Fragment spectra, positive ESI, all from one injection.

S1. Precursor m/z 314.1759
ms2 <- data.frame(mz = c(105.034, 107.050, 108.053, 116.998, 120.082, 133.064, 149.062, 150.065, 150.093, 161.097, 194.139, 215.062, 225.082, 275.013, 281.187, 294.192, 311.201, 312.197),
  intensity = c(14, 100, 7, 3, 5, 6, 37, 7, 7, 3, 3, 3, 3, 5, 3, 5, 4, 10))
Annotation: Ion formula C19H24NO3+; adduct and structure open. Estimated probability 0.99. tR 192 s.
Fragment ions: 105.034: C7H5O+; 107.050: C7H7O+; 120.082: C8H10N+; 133.064: C9H9O+; 149.062: C9H9O2+; 150.093: C9H12NO+

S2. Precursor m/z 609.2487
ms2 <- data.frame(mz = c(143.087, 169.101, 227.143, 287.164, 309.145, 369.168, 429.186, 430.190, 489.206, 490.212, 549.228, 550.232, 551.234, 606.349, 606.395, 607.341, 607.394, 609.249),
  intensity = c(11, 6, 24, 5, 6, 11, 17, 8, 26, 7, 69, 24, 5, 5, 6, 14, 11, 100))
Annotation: C28H42NaO13+; most likely C28H42O13 as [M+Na]+. No structure assigned. Estimated probability 0.94. tR 315 s.
Fragment ions: 143.087: C11H11+; 169.101: C13H13+; 309.145: C18H22NaO3+; 369.168: C20H26NaO5+; 429.186: C22H30NaO7+; 489.206: C24H34NaO9+; 549.228: C26H38NaO11+ (C2H4O2 lost); 609.249: C28H42NaO13+ (precursor)

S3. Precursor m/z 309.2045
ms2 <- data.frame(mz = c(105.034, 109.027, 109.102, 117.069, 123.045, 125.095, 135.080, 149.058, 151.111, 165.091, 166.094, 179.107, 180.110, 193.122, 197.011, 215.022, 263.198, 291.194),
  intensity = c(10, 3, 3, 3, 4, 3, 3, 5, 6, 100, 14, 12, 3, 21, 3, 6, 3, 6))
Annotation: C18H29O4+; most likely C18H28O4 as [M+H]+. No structure assigned. Estimated probability 0.95. tR 386 s.
Fragment ions: 105.034: C7H5O+; 151.111: C10H15O+; 165.091: C10H13O2+; 179.107: C11H15O2+; 193.122: C12H17O2+; 291.194: C18H27O3+ (H2O lost)

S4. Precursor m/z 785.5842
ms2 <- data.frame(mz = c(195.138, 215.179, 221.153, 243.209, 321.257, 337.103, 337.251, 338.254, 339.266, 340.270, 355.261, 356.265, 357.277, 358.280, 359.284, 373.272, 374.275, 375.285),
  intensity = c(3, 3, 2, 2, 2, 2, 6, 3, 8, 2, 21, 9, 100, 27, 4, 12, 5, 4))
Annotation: Ion formula C48H81O8+; adduct and structure open. Likely class: Steroids and steroid derivatives. Estimated probability 1.00. tR 361 s.
Fragment ions: 337.251: C24H33O+; 339.266: C24H35O+; 355.261: C24H35O2+; 357.277: C24H37O2+; 373.272: C24H37O3+
Candidates for C24H40O4 [2M+H]+, with the chance of each: Deoxycholic acid, CC(CCC(=O)O)C1CCC2C3CCC4CC(O)CCC4(C)C3CC(O)C12C, p=30%; ChenoDeoxyCholic acid, CC(CCC(=O)O)C1CCC2C3C(O)CC4CC(O)CCC4(C)C3CCC12C, p=13%; Hyodeoxycholic acid, CC(CCC(=O)O)C1CCC2C3CC(O)C4CC(O)CCC4(C)C3CCC12C, p=5%; CC(CCC(=O)O)C1CCC2C3CCC4CC(O)CCC4(C)C3C(O)CC12C, p=4%; 1beta,3alpha-Dihydroxy-5beta-cholan-24-oic Acid, CC(CCC(=O)O)C1CCC2C3CCC4CC(O)CC(O)C4(C)C3CCC12C, p=3%; not listed, p=45%

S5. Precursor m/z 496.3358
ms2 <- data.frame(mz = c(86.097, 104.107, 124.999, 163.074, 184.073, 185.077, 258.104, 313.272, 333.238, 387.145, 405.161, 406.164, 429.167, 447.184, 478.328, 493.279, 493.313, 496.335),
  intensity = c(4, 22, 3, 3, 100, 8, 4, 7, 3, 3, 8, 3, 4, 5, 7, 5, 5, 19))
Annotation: Ion formula C24H51NO7P+; adduct and structure open. Likely class: Glycerophospholipids. Estimated probability 0.99. tR 389 s.
Fragment ions: 86.097: C5H12N+; 104.107: C5H14NO+; 184.073: C5H15NO4P+; 313.272: C19H37O3+; 478.328: C24H49NO6P+ (H2O lost)

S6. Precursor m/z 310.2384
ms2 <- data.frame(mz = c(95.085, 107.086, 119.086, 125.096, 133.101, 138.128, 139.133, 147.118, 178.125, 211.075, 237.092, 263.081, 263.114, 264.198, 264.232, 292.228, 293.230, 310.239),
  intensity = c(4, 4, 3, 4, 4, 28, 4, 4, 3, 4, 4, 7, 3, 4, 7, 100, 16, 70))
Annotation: Ion formula C18H32NO3+; adduct and structure open. Estimated probability 1.00. tR 243 s.
Fragment ions: 95.085: C7H11+; 138.128: C9H16N+; 147.118: C11H15+; 264.232: C17H30NO+ (CH2O2 lost); 292.228: C18H30NO2+ (H2O lost); 310.239: C18H32NO3+ (precursor)

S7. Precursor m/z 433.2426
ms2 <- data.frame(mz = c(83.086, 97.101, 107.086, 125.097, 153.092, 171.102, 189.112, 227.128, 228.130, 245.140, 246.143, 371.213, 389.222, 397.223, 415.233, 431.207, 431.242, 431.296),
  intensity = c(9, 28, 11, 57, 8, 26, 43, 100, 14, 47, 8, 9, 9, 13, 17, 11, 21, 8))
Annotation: Ion formula probably C21H37O9+. tR 292 s.
Fragment ions: 83.086: C6H11+; 97.101: C7H13+; 107.086: C8H11+; 125.097: C8H13O+; 153.092: C9H13O2+; 171.102: C9H15O3+; 189.112: C9H17O4+; 227.128: C12H19O4+; 245.140: C12H21O5+; 389.222: C19H33O8+ (C2H4O lost); 397.223: C21H33O7+ (2 H2O lost); 415.233: C21H35O8+ (H2O lost)

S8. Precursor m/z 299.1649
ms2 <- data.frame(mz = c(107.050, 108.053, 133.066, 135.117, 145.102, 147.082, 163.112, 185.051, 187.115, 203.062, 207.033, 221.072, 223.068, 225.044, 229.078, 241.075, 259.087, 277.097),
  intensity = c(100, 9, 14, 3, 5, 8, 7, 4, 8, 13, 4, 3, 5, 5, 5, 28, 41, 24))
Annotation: Ion formula C19H23O3+; adduct and structure open. Estimated probability 0.99. tR 236 s.
Fragment ions: 107.050: C7H7O+; 133.066: C9H9O+; 145.102: C11H13+; 147.082: C10H11O+; 163.112: C11H15O+

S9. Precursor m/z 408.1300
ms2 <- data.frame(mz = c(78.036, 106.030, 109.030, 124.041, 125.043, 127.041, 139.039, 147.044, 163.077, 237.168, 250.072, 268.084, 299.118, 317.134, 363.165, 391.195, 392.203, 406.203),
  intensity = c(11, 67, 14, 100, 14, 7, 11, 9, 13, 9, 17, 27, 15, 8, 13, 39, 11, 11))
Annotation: C19H22NO9+; most likely C19H21NO9 as [M+H]+. No structure assigned. Likely class: Organooxygen compounds. Estimated probability 0.92. tR 167 s.
Fragment ions: 106.030: C6H4NO+; 109.030: C6H5O2+; 124.041: C6H6NO2+; 127.041: C6H7O3+; 139.039: C7H7O3+; 147.044: C9H7O2+; 163.077: C10H11O2+; 250.072: C12H12NO5+; 268.084: C12H14NO6+

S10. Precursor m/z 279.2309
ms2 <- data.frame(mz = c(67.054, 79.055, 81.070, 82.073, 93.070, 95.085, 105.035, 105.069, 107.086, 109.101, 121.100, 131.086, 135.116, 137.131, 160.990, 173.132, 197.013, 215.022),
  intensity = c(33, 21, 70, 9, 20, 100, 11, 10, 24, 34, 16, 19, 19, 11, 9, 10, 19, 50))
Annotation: Ion formula C18H31O2+; adduct and structure open. Estimated probability 1.00. tR 393 s.
Fragment ions: 67.054: C5H7+; 79.055: C6H7+; 81.070: C6H9+; 93.070: C7H9+; 95.085: C7H11+; 105.035: C7H5O+; 105.069: C8H9+; 107.086: C8H11+; 109.101: C8H13+; 121.100: C9H13+; 131.086: C10H11+; 135.116: C10H15+; 137.131: C10H17+

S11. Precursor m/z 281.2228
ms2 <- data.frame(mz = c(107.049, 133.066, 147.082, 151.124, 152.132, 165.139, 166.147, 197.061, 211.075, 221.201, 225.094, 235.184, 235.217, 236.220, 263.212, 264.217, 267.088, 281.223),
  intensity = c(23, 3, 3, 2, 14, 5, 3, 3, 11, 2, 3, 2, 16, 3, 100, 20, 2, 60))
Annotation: C16H29N2O2+; most likely C16H28N2O2 as [M+H]+. No structure assigned. Estimated probability 0.96. tR 246 s.
Fragment ions: 107.049: C7H7O+; 165.139: C10H17N2+; 235.217: C15H27N2+ (CH2O2 lost); 263.212: C16H27N2O+ (H2O lost); 281.223: C16H29N2O2+ (precursor)

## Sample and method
Source: Homo sapiens
MS platform: impact
Material: Stool
Method: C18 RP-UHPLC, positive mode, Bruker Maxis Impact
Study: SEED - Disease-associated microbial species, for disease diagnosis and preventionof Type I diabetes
